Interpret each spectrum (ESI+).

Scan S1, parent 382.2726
picco 81.0701 int. 20 C6H9+
picco 83.0857 int. 11
picco 85.1014 int. 2
picco 95.0856 int. 20 C7H11+
picco 97.1012 int. 12
picco 109.1011 int. 9
picco 111.1172 int. 4
picco 266.2839 int. 100
picco 284.2946 int. 98 C18H38NO+ (H3PO4 lost)
picco 364.2623 int. 3 C18H39NO4P+ (H2O lost)
picco 382.2723 int. 12 C18H41NO5P+ (precursor)
[M+H]+ of C18H40NO5P. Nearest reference: SPBP 18:0;O2; the fit is partial. It comes off at 5.6 min.

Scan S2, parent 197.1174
picco 93.0700 int. 11 C7H9+ (C4H8O3 lost)
picco 105.0701 int. 8 C8H9+ (C3H8O3 lost)
picco 107.0855 int. 33 C8H11+ (C3H6O3 lost)
picco 113.9636 int. 15
picco 114.9658 int. 7
picco 131.9745 int. 11
picco 132.9768 int. 6
picco 133.1012 int. 39 C10H13+ (CH2O2 + H2O lost)
picco 135.1169 int. 57 C10H15+ (CH2O3 lost)
picco 138.0662 int. 6
picco 151.1121 int. 6 C10H15O+ (CH2O2 lost)
picco 161.0963 int. 30 C11H13O+ (2 H2O lost)
picco 179.1068 int. 100 C11H15O2+ (H2O lost)
picco 197.1172 int. 78 C11H17O3+ (precursor)
[M+H]+, C11H16O3, CC12CC(O)CC(C)(C)C1=CC(=O)O2, Loliolide [level 2]. It comes off at 5.2 min.

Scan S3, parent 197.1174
picco 91.0543 int. 5 C7H7+ (C4H10O3 lost)
picco 93.0700 int. 10 C7H9+ (C4H8O3 lost)
picco 95.0493 int. 4 C6H7O+ (C5H10O2 lost)
picco 105.0697 int. 7 C8H9+ (C3H8O3 lost)
picco 107.0856 int. 36 C8H11+ (C3H6O3 lost)
picco 109.1014 int. 4 C8H13+ (C3H4O3 lost)
picco 119.0857 int. 5 C9H11+ (C2H6O3 lost)
picco 133.1012 int. 37 C10H13+ (CH2O2 + H2O lost)
picco 135.1169 int. 53 C10H15+ (CH2O3 lost)
picco 138.0664 int. 5
picco 151.1121 int. 4 C10H15O+ (CH2O2 lost)
picco 161.0963 int. 30 C11H13O+ (2 H2O lost)
picco 179.1068 int. 100 C11H15O2+ (H2O lost)
picco 197.1172 int. 78 C11H17O3+ (precursor)
[M+H]+ of Loliolide (C11H16O3); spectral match. CC1(C)CC(O)CC2(C)OC(=O)C=C12 A positional isomer or stereoisomer could give the same spectrum. It comes off at 4.6 min.

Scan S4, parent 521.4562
picco 79.0544 int. 5 C6H7+
picco 81.0701 int. 48 C6H9+
picco 83.0858 int. 23 C6H11+
picco 85.1013 int. 16 C6H13+
picco 95.0856 int. 51 C7H11+
picco 97.1013 int. 21 C7H13+
picco 109.1012 int. 21 C8H13+
picco 121.1012 int. 15 C9H13+
picco 123.1169 int. 19 C9H15+
picco 135.1171 int. 8 C10H15+
picco 137.1332 int. 5 C10H17+
picco 211.2062 int. 10 C14H27O+
picco 237.2210 int. 8 C16H29O+
picco 521.4573 int. 100 C33H61O4+ (precursor)
Ion C33H61O4+, likely [M+H-H2O]+ of C33H62O5; structure open. Estimated probability 0.97. It comes off at 5.4 min.

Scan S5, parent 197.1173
picco 93.0700 int. 11 C7H9+ (C4H8O3 lost)
picco 105.0700 int. 8 C8H9+ (C3H8O3 lost)
picco 107.0856 int. 37 C8H11+ (C3H6O3 lost)
picco 113.9638 int. 16
picco 114.9656 int. 7
picco 131.9744 int. 9
picco 132.9756 int. 6
picco 133.1013 int. 35 C10H13+ (CH2O2 + H2O lost)
picco 135.1169 int. 53 C10H15+ (CH2O3 lost)
picco 138.0663 int. 7
picco 151.1116 int. 5 C10H15O+ (CH2O2 lost)
picco 161.0963 int. 29 C11H13O+ (2 H2O lost)
picco 179.1068 int. 100 C11H15O2+ (H2O lost)
picco 197.1172 int. 79 C11H17O3+ (precursor)
[M+H]+, C11H16O3, CC1(C)CC(O)CC2(C)OC(=O)C=C12, Loliolide [level 2]. It comes off at 5.1 min.

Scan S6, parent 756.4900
picco 81.0704 int. 9 C6H9+
picco 85.1017 int. 7 C6H13+
picco 95.0855 int. 17 C7H11+
picco 97.1017 int. 3
picco 109.1016 int. 8 C8H13+
picco 111.1174 int. 6 C8H15+
picco 123.1173 int. 5 C9H15+
picco 184.0729 int. 13 C9H12O4+•
picco 211.2059 int. 13 C14H27O+
picco 229.2161 int. 5 C14H29O2+
picco 285.2422 int. 100 C17H33O3+
picco 437.2212 int. 5 C20H37O8S+
picco 495.4402 int. 36 C31H59O4+
picco 511.2570 int. 9 C23H43O10S+
Lipid SQDG 28:0 (C37H70O12S, [M+NH4]+); chains and positions are not fixed. Estimated probability 0.99. It comes off at 5.4 min.

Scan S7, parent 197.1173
picco 91.0544 int. 4 C7H7+ (C4H10O3 lost)
picco 93.0701 int. 10 C7H9+ (C4H8O3 lost)
picco 105.0698 int. 6 C8H9+ (C3H8O3 lost)
picco 107.0856 int. 42 C8H11+ (C3H6O3 lost)
picco 113.9636 int. 9
picco 119.0855 int. 5 C9H11+ (C2H6O3 lost)
picco 133.1012 int. 37 C10H13+ (CH2O2 + H2O lost)
picco 135.1169 int. 55 C10H15+ (CH2O3 lost)
picco 137.0961 int. 5 C9H13O+ (C2H4O2 lost)
picco 138.0663 int. 8
picco 151.1118 int. 7 C10H15O+ (CH2O2 lost)
picco 161.0963 int. 31 C11H13O+ (2 H2O lost)
picco 179.1068 int. 100 C11H15O2+ (H2O lost)
picco 197.1171 int. 85 C11H17O3+ (precursor)
[M+H]+ of Loliolide (C11H16O3); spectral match. CC12CC(O)CC(C)(C)C1=CC(=O)O2. It comes off at 5.5 min.

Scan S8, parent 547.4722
picco 79.0545 int. 18 C6H7+
picco 81.0701 int. 58 C6H9+
picco 83.0859 int. 28 C6H11+
picco 93.0701 int. 29 C7H9+
picco 95.0855 int. 59 C7H11+
picco 97.1013 int. 29 C7H13+
picco 107.0857 int. 19 C8H11+
picco 109.1013 int. 18 C8H13+
picco 111.1169 int. 13 C8H15+
picco 121.1012 int. 36 C9H13+
picco 123.1169 int. 15 C9H15+
picco 135.1168 int. 23 C10H15+
picco 237.2217 int. 19 C16H29O+
picco 547.4722 int. 100 C35H63O4+ (precursor)
Ion formula C35H63O4+; adduct and structure open. Likely class: Glycerolipids. Estimated probability 0.99. It comes off at 5.4 min.

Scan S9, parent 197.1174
picco 91.0542 int. 5 C7H7+ (C4H10O3 lost)
picco 93.0701 int. 10 C7H9+ (C4H8O3 lost)
picco 95.0491 int. 6 C6H7O+ (C5H10O2 lost)
picco 105.0701 int. 6 C8H9+ (C3H8O3 lost)
picco 107.0856 int. 34 C8H11+ (C3H6O3 lost)
picco 119.0855 int. 4 C9H11+ (C2H6O3 lost)
picco 133.1013 int. 38 C10H13+ (CH2O2 + H2O lost)
picco 135.1169 int. 59 C10H15+ (CH2O3 lost)
picco 137.0961 int. 5 C9H13O+ (C2H4O2 lost)
picco 138.0661 int. 6
picco 151.1122 int. 6 C10H15O+ (CH2O2 lost)
picco 161.0962 int. 31 C11H13O+ (2 H2O lost)
picco 179.1068 int. 100 C11H15O2+ (H2O lost)
picco 197.1171 int. 78 C11H17O3+ (precursor)
Level 2: Loliolide | C11H16O3 | [M+H]+ | CC1(C)CC(O)CC2(C)OC(=O)C=C12. It comes off at 4.7 min.

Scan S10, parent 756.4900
picco 81.0701 int. 6 C6H9+
picco 85.1013 int. 6 C6H13+
picco 89.0420 int. 7 C4H9S+
picco 95.0856 int. 13 C7H11+
picco 97.1013 int. 5 C7H13+
picco 109.1010 int. 8 C8H13+
picco 111.1170 int. 3
picco 123.1171 int. 6 C9H15+
picco 184.0735 int. 19 C9H12O4+•
picco 211.2058 int. 11 C14H27O+
picco 229.2164 int. 5 C14H29O2+
picco 285.2423 int. 100 C17H33O3+
picco 495.4411 int. 37 C31H59O4+
picco 511.2566 int. 10 C23H43O10S+
Lipid SQDG 28:0 (C37H70O12S, [M+NH4]+); chains and positions are not fixed. Estimated probability 0.98. It comes off at 5.5 min.

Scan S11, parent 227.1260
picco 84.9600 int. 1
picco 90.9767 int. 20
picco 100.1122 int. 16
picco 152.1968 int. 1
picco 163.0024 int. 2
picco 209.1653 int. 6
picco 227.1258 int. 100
Not annotated. It comes off at 4.9 min.

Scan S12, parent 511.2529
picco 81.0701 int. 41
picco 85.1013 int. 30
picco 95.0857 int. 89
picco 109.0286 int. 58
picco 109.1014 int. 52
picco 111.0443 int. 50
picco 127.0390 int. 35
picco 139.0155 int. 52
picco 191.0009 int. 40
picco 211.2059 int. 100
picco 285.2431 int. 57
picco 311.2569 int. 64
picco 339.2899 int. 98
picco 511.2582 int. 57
No annotation. It comes off at 5.4 min.

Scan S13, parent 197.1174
picco 93.0699 int. 11 C7H9+ (C4H8O3 lost)
picco 95.0494 int. 5 C6H7O+ (C5H10O2 lost)
picco 105.0701 int. 7 C8H9+ (C3H8O3 lost)
picco 107.0856 int. 33 C8H11+ (C3H6O3 lost)
picco 113.9640 int. 8
picco 121.0649 int. 4 C8H9O+ (C3H8O2 lost)
picco 131.9744 int. 4
picco 133.1012 int. 33 C10H13+ (CH2O2 + H2O lost)
picco 135.1169 int. 56 C10H15+ (CH2O3 lost)
picco 138.0660 int. 6
picco 151.1120 int. 5 C10H15O+ (CH2O2 lost)
picco 161.0962 int. 28 C11H13O+ (2 H2O lost)
picco 179.1068 int. 100 C11H15O2+ (H2O lost)
picco 197.1173 int. 74 C11H17O3+ (precursor)
[M+H]+ of Loliolide (C11H16O3); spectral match. CC1(C)CC(O)CC2(C)OC(=O)C=C12. It comes off at 5.0 min.

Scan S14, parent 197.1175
picco 93.0700 int. 11 C7H9+ (C4H8O3 lost)
picco 105.0700 int. 6 C8H9+ (C3H8O3 lost)
picco 107.0856 int. 37 C8H11+ (C3H6O3 lost)
picco 113.9639 int. 12
picco 114.9661 int. 5
picco 119.0857 int. 5 C9H11+ (C2H6O3 lost)
picco 131.9743 int. 6
picco 133.1013 int. 37 C10H13+ (CH2O2 + H2O lost)
picco 135.1169 int. 50 C10H15+ (CH2O3 lost)
picco 138.0665 int. 6
picco 151.1117 int. 7 C10H15O+ (CH2O2 lost)
picco 161.0962 int. 32 C11H13O+ (2 H2O lost)
picco 179.1069 int. 100 C11H15O2+ (H2O lost)
picco 197.1172 int. 81 C11H17O3+ (precursor)
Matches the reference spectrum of Loliolide. Formula C11H16O3, ion [M+H]+, structure CC1(C)CC(O)CC2(C)OC(=O)C=C12. It comes off at 5.1 min.

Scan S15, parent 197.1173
picco 93.0699 int. 10 C7H9+ (C4H8O3 lost)
picco 105.0700 int. 7 C8H9+ (C3H8O3 lost)
picco 107.0856 int. 40 C8H11+ (C3H6O3 lost)
picco 113.9637 int. 13
picco 114.9660 int. 7
picco 119.0856 int. 5 C9H11+ (C2H6O3 lost)
picco 131.9744 int. 8
picco 133.1013 int. 43 C10H13+ (CH2O2 + H2O lost)
picco 135.1169 int. 52 C10H15+ (CH2O3 lost)
picco 137.0959 int. 6 C9H13O+ (C2H4O2 lost)
picco 138.0664 int. 7
picco 161.0963 int. 30 C11H13O+ (2 H2O lost)
picco 179.1068 int. 100 C11H15O2+ (H2O lost)
picco 197.1170 int. 88 C11H17O3+ (precursor)
C11H16O3, seen as [M+H]+. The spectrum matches Loliolide, CC1(C)CC(O)CC2(C)OC(=O)C=C12 (MSI level 2). It comes off at 5.4 min.

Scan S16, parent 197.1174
picco 91.0541 int. 5 C7H7+ (C4H10O3 lost)
picco 93.0699 int. 12 C7H9+ (C4H8O3 lost)
picco 95.0492 int. 4 C6H7O+ (C5H10O2 lost)
picco 105.0700 int. 6 C8H9+ (C3H8O3 lost)
picco 107.0856 int. 38 C8H11+ (C3H6O3 lost)
picco 119.0853 int. 5 C9H11+ (C2H6O3 lost)
picco 133.1012 int. 37 C10H13+ (CH2O2 + H2O lost)
picco 135.1169 int. 52 C10H15+ (CH2O3 lost)
picco 137.0960 int. 5 C9H13O+ (C2H4O2 lost)
picco 138.0660 int. 7
picco 151.1117 int. 6 C10H15O+ (CH2O2 lost)
picco 161.0963 int. 30 C11H13O+ (2 H2O lost)
picco 179.1068 int. 100 C11H15O2+ (H2O lost)
picco 197.1172 int. 80 C11H17O3+ (precursor)
Putatively Loliolide (C11H16O3, [M+H]+): CC1(C)CC(O)CC2(C)OC(=O)C=C12. It comes off at 4.6 min.

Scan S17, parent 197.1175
picco 93.0700 int. 11 C7H9+ (C4H8O3 lost)
picco 95.0490 int. 4 C6H7O+ (C5H10O2 lost)
picco 105.0700 int. 7 C8H9+ (C3H8O3 lost)
picco 107.0856 int. 33 C8H11+ (C3H6O3 lost)
picco 113.9635 int. 7
picco 119.0854 int. 5 C9H11+ (C2H6O3 lost)
picco 133.1013 int. 39 C10H13+ (CH2O2 + H2O lost)
picco 135.1169 int. 51 C10H15+ (CH2O3 lost)
picco 137.0962 int. 4 C9H13O+ (C2H4O2 lost)
picco 138.0663 int. 5
picco 151.1112 int. 4 C10H15O+ (CH2O2 lost)
picco 161.0963 int. 29 C11H13O+ (2 H2O lost)
picco 179.1068 int. 100 C11H15O2+ (H2O lost)
picco 197.1171 int. 81 C11H17O3+ (precursor)
Putatively Loliolide (C11H16O3, [M+H]+): C12=CC(=O)OC1(C)CC(O)CC2(C)C Regioisomers cannot be ruled out by MS2. It comes off at 4.9 min.

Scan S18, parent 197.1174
picco 93.0700 int. 10 C7H9+ (C4H8O3 lost)
picco 95.0491 int. 4 C6H7O+ (C5H10O2 lost)
picco 105.0702 int. 7 C8H9+ (C3H8O3 lost)
picco 107.0856 int. 38 C8H11+ (C3H6O3 lost)
picco 119.0857 int. 5 C9H11+ (C2H6O3 lost)
picco 121.0645 int. 4 C8H9O+ (C3H8O2 lost)
picco 133.1013 int. 39 C10H13+ (CH2O2 + H2O lost)
picco 135.1168 int. 55 C10H15+ (CH2O3 lost)
picco 137.0961 int. 5 C9H13O+ (C2H4O2 lost)
picco 138.0664 int. 6
picco 151.1119 int. 5 C10H15O+ (CH2O2 lost)
picco 161.0961 int. 29 C11H13O+ (2 H2O lost)
picco 179.1068 int. 100 C11H15O2+ (H2O lost)
picco 197.1171 int. 82 C11H17O3+ (precursor)
[M+H]+ of Loliolide (C11H16O3); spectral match. C1(O)CC(C)(C)C2=CC(=O)OC2(C)C1. It comes off at 4.8 min.

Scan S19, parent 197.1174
picco 93.0702 int. 10 C7H9+ (C4H8O3 lost)
picco 105.0698 int. 8 C8H9+ (C3H8O3 lost)
picco 107.0856 int. 38 C8H11+ (C3H6O3 lost)
picco 113.9637 int. 19
picco 114.9653 int. 9
picco 121.0645 int. 5 C8H9O+ (C3H8O2 lost)
picco 131.9742 int. 10
picco 133.1012 int. 36 C10H13+ (CH2O2 + H2O lost)
picco 135.1169 int. 57 C10H15+ (CH2O3 lost)
picco 137.0963 int. 5 C9H13O+ (C2H4O2 lost)
picco 138.0665 int. 7
picco 161.0963 int. 35 C11H13O+ (2 H2O lost)
picco 179.1067 int. 100 C11H15O2+ (H2O lost)
picco 197.1171 int. 85 C11H17O3+ (precursor)
C11H16O3, seen as [M+H]+. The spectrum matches Loliolide, CC1(C)CC(O)CC2(C)OC(=O)C=C12 (MSI level 2). It comes off at 5.3 min.

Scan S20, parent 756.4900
picco 81.0703 int. 7 C6H9+
picco 85.1013 int. 6 C6H13+
picco 89.0421 int. 4 C4H9S+
picco 95.0857 int. 14 C7H11+
picco 109.1013 int. 6 C8H13+
picco 111.1169 int. 2
picco 123.1172 int. 5 C9H15+
picco 184.0732 int. 15 C9H12O4+•
picco 191.0012 int. 4 C6H7O5S+
picco 211.2056 int. 12 C14H27O+
picco 229.2166 int. 4 C14H29O2+
picco 285.2422 int. 100 C17H33O3+
picco 495.4399 int. 37 C31H59O4+
picco 511.2556 int. 10
Lipid SQDG 28:0 (C37H70O12S, [M+NH4]+); chains and positions are not fixed. Estimated probability 0.98. It comes off at 5.5 min.

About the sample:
Acquired on: Q-Exactive
Sample: run type: blank
Dataset: Pseudonitzschia Metabolomes
